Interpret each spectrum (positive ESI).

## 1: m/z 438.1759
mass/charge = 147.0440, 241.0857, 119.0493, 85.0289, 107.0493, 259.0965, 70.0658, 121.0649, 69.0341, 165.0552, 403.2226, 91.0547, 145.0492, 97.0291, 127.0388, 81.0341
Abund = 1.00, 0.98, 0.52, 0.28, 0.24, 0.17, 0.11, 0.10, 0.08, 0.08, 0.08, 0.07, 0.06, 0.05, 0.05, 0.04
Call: Likely formula C21H24O9 ([M+NH4]+, ion C21H28NO9+). Class: Stilbenes. (p = 0.98). Energy setting: 27.5.
Assigned peaks: 69.0341 C4H5O+; 81.0341 C5H5O+; 85.0289 C4H5O2+; 91.0547 C7H7+; 97.0291 C5H5O2+; 107.0493 C7H7O+; 119.0493 C8H7O+; 121.0649 C8H9O+; 127.0388 C6H7O3+; 145.0492 C6H9O4+; 147.0440 C9H7O2+; 165.0552 C9H9O3+; 241.0857 C15H13O3+; 259.0965 C15H15O4+

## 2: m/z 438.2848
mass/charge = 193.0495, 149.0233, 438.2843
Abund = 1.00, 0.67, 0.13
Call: The ion is C24H40NO6+. (p = 0.97). Energy setting: 27.5.
Assigned peaks: 149.0233 C8H5O3+; 193.0495 C10H9O4+; 438.2843 precursor

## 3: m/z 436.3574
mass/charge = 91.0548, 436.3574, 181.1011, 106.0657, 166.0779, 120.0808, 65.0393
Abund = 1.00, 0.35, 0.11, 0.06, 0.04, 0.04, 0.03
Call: The ion is C30H46NO+. (p = 1.00). Energy setting: 27.5.
Assigned peaks: 91.0548 C7H7+; 106.0657 C7H8N+; 181.1011 C14H13+; 436.3574 precursor

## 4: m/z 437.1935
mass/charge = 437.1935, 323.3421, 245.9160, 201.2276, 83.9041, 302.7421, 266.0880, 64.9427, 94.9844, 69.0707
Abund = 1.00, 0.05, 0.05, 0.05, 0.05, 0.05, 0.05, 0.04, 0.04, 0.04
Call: No annotation. Energy setting: 27.5.

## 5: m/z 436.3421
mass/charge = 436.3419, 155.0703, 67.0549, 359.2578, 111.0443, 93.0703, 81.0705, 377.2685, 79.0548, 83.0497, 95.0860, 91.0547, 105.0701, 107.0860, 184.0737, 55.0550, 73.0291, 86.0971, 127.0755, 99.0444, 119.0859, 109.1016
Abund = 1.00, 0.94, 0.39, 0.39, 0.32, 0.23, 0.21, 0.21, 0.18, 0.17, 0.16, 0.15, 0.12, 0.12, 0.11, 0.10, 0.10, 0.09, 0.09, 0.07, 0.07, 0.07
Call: The ion is C26H46NO4+. (p = 0.99). Energy setting: 27.5.
Assigned peaks: 55.0550 C4H7+; 67.0549 C5H7+; 73.0291 C3H5O2+; 79.0548 C6H7+; 81.0705 C6H9+; 83.0497 C5H7O+; 86.0971 C5H12N+; 91.0547 C7H7+; 93.0703 C7H9+; 95.0860 C7H11+; 99.0444 C5H7O2+; 105.0701 C8H9+; 107.0860 C8H11+; 109.1016 C8H13+; 111.0443 C6H7O2+; 119.0859 C9H11+; 127.0755 C7H11O2+; 155.0703 C8H11O3+; 184.0737 C9H12O4+•; 377.2685 C23H37O4+ (loss of C3H9N); 436.3419 precursor

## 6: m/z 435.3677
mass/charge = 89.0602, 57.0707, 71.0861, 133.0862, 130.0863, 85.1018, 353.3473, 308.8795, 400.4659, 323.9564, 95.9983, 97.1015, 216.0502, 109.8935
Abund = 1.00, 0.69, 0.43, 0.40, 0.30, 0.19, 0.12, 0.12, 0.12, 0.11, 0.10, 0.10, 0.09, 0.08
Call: Likely formula C24H50O6 ([M+H]+, ion C24H51O6+). (p = 0.94). Energy setting: 27.5.
Assigned peaks: 57.0707 C4H9+; 71.0861 C5H11+; 85.1018 C6H13+; 97.1015 C7H13+
Candidates for C24H50O6 [M+H]+, with the chance of each: CCCCCCCCCCCCCCOCCOCCOCCOCCOCCO 0.53; not listed 0.47

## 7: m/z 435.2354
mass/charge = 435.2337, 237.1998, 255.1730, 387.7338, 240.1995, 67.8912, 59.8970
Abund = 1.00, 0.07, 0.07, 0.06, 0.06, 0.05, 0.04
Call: Unassigned. Energy setting: 27.5.

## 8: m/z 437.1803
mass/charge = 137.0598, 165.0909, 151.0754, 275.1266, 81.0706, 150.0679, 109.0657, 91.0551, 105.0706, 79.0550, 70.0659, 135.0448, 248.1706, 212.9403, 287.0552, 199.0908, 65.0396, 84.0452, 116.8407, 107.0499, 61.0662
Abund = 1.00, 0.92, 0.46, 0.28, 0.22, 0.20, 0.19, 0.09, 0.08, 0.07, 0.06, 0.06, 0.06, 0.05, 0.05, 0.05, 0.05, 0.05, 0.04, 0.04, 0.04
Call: Likely formula C22H28O9 ([M+H]+, ion C22H29O9+). (p = 0.92). Energy setting: 27.5.
Assigned peaks: 65.0396 C5H5+; 79.0550 C6H7+; 81.0706 C6H9+; 91.0551 C7H7+; 105.0706 C8H9+; 107.0499 C7H7O+; 109.0657 C7H9O+; 135.0448 C8H7O2+; 137.0598 C8H9O2+; 150.0679 C9H10O2+•; 151.0754 C9H11O2+; 165.0909 C10H13O2+
Candidates for C22H28O9 [M+H]+, with the chance of each: COc1ccc(CCc2cc(O)cc(OC3OC(CO)C(O)C(O)C3O)c2)cc1OC 0.13; not listed 0.87

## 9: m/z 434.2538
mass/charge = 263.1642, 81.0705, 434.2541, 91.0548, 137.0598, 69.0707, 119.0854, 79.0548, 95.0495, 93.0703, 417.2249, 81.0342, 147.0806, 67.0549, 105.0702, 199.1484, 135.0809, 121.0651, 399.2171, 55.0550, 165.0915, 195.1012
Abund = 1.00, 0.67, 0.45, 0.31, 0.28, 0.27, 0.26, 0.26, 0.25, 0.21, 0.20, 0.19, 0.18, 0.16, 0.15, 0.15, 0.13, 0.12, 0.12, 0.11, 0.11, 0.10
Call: Likely formula C24H32O6 ([M+NH4]+, ion C24H36NO6+). (p = 0.96). Energy setting: 27.5.
Assigned peaks: 55.0550 C4H7+; 67.0549 C5H7+; 69.0707 C5H9+; 79.0548 C6H7+; 81.0342 C5H5O+; 81.0705 C6H9+; 91.0548 C7H7+; 93.0703 C7H9+; 95.0495 C6H7O+; 105.0702 C8H9+; 119.0854 C9H11+; 121.0651 C8H9O+; 135.0809 C9H11O+; 137.0598 C8H9O2+; 147.0806 C10H11O+; 165.0915 C10H13O2+; 195.1012 C11H15O3+; 199.1484 C15H19+; 263.1642 C16H23O3+; 399.2171 C24H31O5+ (loss of H2O + NH3); 434.2541 precursor

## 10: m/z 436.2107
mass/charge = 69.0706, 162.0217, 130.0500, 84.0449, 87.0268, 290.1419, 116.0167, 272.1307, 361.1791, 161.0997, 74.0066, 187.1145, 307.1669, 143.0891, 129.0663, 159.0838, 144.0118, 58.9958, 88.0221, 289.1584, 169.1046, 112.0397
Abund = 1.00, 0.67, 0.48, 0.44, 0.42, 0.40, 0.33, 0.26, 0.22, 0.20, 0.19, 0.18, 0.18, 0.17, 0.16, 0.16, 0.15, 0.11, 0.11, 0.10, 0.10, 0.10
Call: Likely formula C18H33N3O7S ([M+H]+, ion C18H34N3O7S+). (p = 0.96). Energy setting: 27.5.
Assigned peaks: 58.9958 C2H3S+; 69.0706 C5H9+; 74.0066 C2H4NS+; 84.0449 C4H6NO+; 87.0268 C4H7S+; 88.0221 C3H6NS+; 112.0397 C5H6NO2+; 116.0167 C4H6NOS+; 129.0663 C5H9N2O2+; 130.0500 C5H8NO3+; 143.0891 C8H15S+; 144.0118 C5H6NO2S+; 159.0838 C8H15OS+; 161.0997 C8H17OS+; 169.1046 C10H17S+; 289.1584 C13H25N2O3S+; 290.1419 C13H24NO4S+; 307.1669 C16H23N2O4+; 361.1791 C16H29N2O5S+ (loss of C2H5NO2)

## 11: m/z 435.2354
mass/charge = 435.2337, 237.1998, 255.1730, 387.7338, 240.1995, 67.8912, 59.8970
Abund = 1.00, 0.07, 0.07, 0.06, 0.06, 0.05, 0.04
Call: Unknown. Energy setting: 27.5.

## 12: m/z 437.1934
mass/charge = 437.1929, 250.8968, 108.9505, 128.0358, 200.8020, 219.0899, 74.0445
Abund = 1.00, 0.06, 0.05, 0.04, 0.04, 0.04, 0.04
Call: No confident match or formula. Energy setting: 27.5.

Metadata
Organism listed for the study: Marchantia polymorpha
MS platform: Q Exactive
Project: Reference metabolome of Marchantia polymorpha, several tissues, redundant spectra removed
